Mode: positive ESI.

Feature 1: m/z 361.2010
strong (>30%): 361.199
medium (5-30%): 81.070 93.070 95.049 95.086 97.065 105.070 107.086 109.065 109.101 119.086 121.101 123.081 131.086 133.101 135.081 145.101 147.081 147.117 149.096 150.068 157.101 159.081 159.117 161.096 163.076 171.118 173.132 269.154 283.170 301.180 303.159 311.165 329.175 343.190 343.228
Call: No confident match or formula. tR 9.8 min.

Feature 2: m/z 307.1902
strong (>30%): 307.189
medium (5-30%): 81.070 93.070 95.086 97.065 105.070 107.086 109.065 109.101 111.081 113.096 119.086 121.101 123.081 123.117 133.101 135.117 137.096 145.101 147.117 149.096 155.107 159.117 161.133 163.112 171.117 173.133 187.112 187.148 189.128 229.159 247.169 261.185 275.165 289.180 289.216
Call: Not annotated. tR 9.8 min.

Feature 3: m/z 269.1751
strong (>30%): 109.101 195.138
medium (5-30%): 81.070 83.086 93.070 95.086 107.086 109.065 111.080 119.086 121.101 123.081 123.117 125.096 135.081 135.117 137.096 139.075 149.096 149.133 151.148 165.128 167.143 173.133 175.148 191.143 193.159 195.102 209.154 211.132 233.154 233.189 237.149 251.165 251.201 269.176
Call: Ion C15H25O4+, likely [M+H]+ of C15H24O4; structure open. tR 9.8 min.
Peak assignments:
81.070 = C6H9+
83.086 = C6H11+
93.070 = C7H9+
95.086 = C7H11+
107.086 = C8H11+
109.065 = C7H9O+
109.101 = C8H13+
111.080 = C7H11O+
119.086 = C9H11+
121.101 = C9H13+
123.081 = C8H11O+
123.117 = C9H15+
125.096 = C8H13O+
135.081 = C9H11O+
135.117 = C10H15+
137.096 = C9H13O+
139.075 = C8H11O2+
149.096 = C10H13O+
149.133 = C11H17+
151.148 = C11H19+
165.128 = C11H17O+
167.143 = C11H19O+
173.133 = C13H17+
175.148 = C13H19+
191.143 = C13H19O+
193.159 = C13H21O+
195.102 = C11H15O3+
195.138 = C12H19O2+
209.154 = C13H21O2+
211.132 = C12H19O3+
233.154 = C15H21O2+
237.149 = C14H21O3+
251.165 = C15H23O3+
269.176 = C15H25O4+ (precursor)

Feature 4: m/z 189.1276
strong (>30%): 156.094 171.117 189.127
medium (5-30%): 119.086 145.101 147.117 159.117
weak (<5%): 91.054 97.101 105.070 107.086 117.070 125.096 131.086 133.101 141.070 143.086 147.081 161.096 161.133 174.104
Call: The ion is C13H17O+. tR 9.8 min.
Peak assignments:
105.070 = C8H9+
119.086 = C9H11+
133.101 = C10H13+
143.086 = C11H11+
145.101 = C11H13+
147.081 = C10H11O+
147.117 = C11H15+
156.094 = C12H12+•
159.117 = C12H15+
171.117 = C13H15+
189.127 = C13H17O+ (precursor)

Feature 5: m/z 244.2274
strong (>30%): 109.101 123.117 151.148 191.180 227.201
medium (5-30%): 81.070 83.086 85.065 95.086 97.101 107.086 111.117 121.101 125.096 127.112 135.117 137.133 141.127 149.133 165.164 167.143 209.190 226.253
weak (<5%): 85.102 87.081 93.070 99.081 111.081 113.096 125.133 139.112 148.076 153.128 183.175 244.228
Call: The ion is C14H30NO2+. tR 9.9 min.
Peak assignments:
81.070 = C6H9+
83.086 = C6H11+
85.065 = C5H9O+
95.086 = C7H11+
97.101 = C7H13+
99.081 = C6H11O+
107.086 = C8H11+
109.101 = C8H13+
111.117 = C8H15+
121.101 = C9H13+
123.117 = C9H15+
125.096 = C8H13O+
127.112 = C8H15O+
141.127 = C9H17O+
149.133 = C11H17+
151.148 = C11H19+
165.164 = C12H21+
167.143 = C11H19O+
191.180 = C14H23+
209.190 = C14H25O+
227.201 = C14H27O2+
244.228 = C14H30NO2+ (precursor)

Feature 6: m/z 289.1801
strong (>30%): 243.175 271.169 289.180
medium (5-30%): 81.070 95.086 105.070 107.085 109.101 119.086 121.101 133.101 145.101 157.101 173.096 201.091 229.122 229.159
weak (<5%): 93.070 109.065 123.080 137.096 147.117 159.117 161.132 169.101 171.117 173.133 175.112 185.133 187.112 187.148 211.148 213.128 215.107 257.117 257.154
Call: The ion is C18H25O3+. tR 9.9 min.
Peak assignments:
81.070 = C6H9+
95.086 = C7H11+
105.070 = C8H9+
107.085 = C8H11+
109.065 = C7H9O+
109.101 = C8H13+
119.086 = C9H11+
121.101 = C9H13+
133.101 = C10H13+
145.101 = C11H13+
147.117 = C11H15+
157.101 = C12H13+
159.117 = C12H15+
171.117 = C13H15+
173.096 = C12H13O+
187.112 = C13H15O+
201.091 = C13H13O2+
229.122 = C15H17O2+
229.159 = C16H21O+
243.175 = C17H23O+
271.169 = C18H23O2+
289.180 = C18H25O3+ (precursor)

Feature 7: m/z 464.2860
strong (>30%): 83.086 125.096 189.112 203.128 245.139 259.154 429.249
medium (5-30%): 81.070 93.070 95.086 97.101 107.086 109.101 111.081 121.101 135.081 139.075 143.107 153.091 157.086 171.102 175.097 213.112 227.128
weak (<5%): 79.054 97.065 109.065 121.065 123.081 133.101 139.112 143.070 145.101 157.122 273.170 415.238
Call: Ion C22H42NO9+, likely [M+NH4]+ of C22H38O9; structure open. tR 9.9 min.
Peak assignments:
79.054 = C6H7+
81.070 = C6H9+
83.086 = C6H11+
93.070 = C7H9+
95.086 = C7H11+
97.101 = C7H13+
107.086 = C8H11+
109.101 = C8H13+
111.081 = C7H11O+
121.101 = C9H13+
123.081 = C8H11O+
125.096 = C8H13O+
135.081 = C9H11O+
139.075 = C8H11O2+
143.107 = C8H15O2+
153.091 = C9H13O2+
157.086 = C8H13O3+
171.102 = C9H15O3+
175.097 = C8H15O4+
189.112 = C9H17O4+
203.128 = C10H19O4+
213.112 = C11H17O4+
227.128 = C12H19O4+
245.139 = C12H21O5+
259.154 = C13H23O5+
429.249 = C22H37O8+
Chance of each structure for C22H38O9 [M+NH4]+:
5% COC(=O)CCCCCCCC(=O)OCC(O)COC(=O)CCCCCCCC(=O)O (in silico)
4% COC(=O)CCCCCCCC(=O)OC(CO)COC(=O)CCCCCCCC(=O)O (in silico)
4% COC(=O)CCCCCCCC(=O)OCC(CO)OC(=O)CCCCCCCC(=O)O (in silico)
87% none of these

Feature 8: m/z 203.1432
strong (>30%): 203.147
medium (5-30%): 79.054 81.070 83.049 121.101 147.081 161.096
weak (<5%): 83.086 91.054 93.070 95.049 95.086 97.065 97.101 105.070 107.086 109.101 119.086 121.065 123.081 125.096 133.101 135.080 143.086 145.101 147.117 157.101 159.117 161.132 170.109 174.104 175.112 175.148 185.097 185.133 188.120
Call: Unknown. tR 9.9 min.

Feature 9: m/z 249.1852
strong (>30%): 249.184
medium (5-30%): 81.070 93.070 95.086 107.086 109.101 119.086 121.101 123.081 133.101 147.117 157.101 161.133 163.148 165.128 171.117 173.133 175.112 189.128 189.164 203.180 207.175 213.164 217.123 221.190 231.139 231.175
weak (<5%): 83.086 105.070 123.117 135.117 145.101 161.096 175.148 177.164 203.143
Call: The ion is C16H25O2+. tR 9.9 min.
Peak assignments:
81.070 = C6H9+
83.086 = C6H11+
93.070 = C7H9+
95.086 = C7H11+
105.070 = C8H9+
107.086 = C8H11+
109.101 = C8H13+
119.086 = C9H11+
121.101 = C9H13+
123.081 = C8H11O+
123.117 = C9H15+
133.101 = C10H13+
135.117 = C10H15+
145.101 = C11H13+
147.117 = C11H15+
161.096 = C11H13O+
161.133 = C12H17+
163.148 = C12H19+
165.128 = C11H17O+
171.117 = C13H15+
173.133 = C13H17+
175.112 = C12H15O+
175.148 = C13H19+
177.164 = C13H21+
189.128 = C13H17O+
189.164 = C14H21+
203.143 = C14H19O+
203.180 = C15H23+
207.175 = C14H23O+
213.164 = C16H21+
221.190 = C15H25O+
231.175 = C16H23O+
249.184 = C16H25O2+ (precursor)

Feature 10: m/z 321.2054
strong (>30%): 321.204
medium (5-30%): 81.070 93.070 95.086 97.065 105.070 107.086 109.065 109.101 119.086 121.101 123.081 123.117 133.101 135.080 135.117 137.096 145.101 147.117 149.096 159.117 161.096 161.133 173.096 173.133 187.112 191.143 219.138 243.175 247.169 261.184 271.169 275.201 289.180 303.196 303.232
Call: Unassigned. tR 9.9 min.

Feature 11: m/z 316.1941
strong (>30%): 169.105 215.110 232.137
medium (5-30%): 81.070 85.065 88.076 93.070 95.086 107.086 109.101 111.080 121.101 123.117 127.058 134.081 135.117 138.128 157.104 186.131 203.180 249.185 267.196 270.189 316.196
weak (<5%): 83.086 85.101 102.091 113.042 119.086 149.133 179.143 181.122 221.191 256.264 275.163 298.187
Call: Ion C16H30NO3S+, likely [M+H]+ of C16H29NO3S; structure open. tR 9.9 min.
Peak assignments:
81.070 = C6H9+
85.065 = C5H9O+
85.101 = C6H13+
88.076 = C4H10NO+
93.070 = C7H9+
95.086 = C7H11+
102.091 = C5H12NO+
107.086 = C8H11+
109.101 = C8H13+
111.080 = C7H11O+
113.042 = C6H9S+
121.101 = C9H13+
123.117 = C9H15+
127.058 = C7H11S+
134.081 = C5H12NO3+
135.117 = C10H15+
138.128 = C9H16N+
149.133 = C11H17+
157.104 = C9H17S+
169.105 = C10H17S+
179.143 = C12H19O+
181.122 = C11H17O2+
186.131 = C10H20NS+
203.180 = C15H23+
215.110 = C11H19O2S+
221.191 = C15H25O+
232.137 = C11H22NO2S+
249.185 = C16H25O2+
267.196 = C16H27O3+
270.189 = C15H28NOS+
316.196 = C16H30NO3S+ (precursor)

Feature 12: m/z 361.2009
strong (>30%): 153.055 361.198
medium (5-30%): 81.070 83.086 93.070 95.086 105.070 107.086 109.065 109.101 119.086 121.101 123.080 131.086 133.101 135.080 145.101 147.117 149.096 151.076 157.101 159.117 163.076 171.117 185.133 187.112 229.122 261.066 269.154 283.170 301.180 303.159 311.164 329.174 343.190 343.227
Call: No annotation. tR 10.0 min.

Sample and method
Source given for the study: environmental samples
Acquired on: Q Exactive
Material: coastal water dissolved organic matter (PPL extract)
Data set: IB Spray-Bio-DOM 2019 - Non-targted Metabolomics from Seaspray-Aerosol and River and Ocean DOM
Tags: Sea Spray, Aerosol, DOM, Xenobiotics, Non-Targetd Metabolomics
